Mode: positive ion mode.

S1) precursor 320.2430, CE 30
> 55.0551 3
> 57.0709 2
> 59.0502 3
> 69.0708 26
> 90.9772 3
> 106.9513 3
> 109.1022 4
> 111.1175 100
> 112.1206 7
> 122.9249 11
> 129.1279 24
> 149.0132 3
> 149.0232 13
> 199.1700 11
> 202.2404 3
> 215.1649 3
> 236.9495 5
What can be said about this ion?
C16H34NO5+; most likely C16H30O5 as [M+NH4]+. No structure assigned. It comes off at 34.5 min.

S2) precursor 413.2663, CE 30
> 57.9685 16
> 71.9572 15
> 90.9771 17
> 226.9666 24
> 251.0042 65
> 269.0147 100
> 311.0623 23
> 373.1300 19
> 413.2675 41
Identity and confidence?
Unknown. It comes off at 34.5 min.

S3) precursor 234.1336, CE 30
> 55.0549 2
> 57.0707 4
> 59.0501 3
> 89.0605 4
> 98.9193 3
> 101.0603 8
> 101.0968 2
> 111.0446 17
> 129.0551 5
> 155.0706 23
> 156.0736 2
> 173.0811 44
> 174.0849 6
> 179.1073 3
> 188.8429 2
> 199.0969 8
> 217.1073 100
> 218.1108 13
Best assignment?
The ion is C10H20NO5+. It comes off at 34.5 min.

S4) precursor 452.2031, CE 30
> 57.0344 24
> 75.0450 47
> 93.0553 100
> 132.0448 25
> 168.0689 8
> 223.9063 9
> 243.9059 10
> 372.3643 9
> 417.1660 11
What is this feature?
C21H30N3O8+; most likely C21H26N2O8 as [M+NH4]+. No structure assigned. It comes off at 34.5 min.
Chance of each structure for C21H26N2O8 [M+NH4]+: O=C(Nc1ccc(Cc2ccc(NC(=O)OCC(O)CO)cc2)cc1)OCC(O)CO (in silico) 21%; O=C(Nc1ccc(Cc2ccc(NC(=O)OC(CO)CO)cc2)cc1)OC(CO)CO 6%; not listed 73%

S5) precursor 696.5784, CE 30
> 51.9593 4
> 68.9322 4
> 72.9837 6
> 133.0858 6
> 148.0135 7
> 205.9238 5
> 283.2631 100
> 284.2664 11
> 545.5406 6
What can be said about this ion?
Not annotated. It comes off at 34.7 min.

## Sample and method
Species named by the depositors: Reticulitermes speratus
MS platform: Q Exactive
Sample: organism: Reticulitermes speratus; sex: male; isolate: PKMC_MT548; tissue: Primary king midgut content
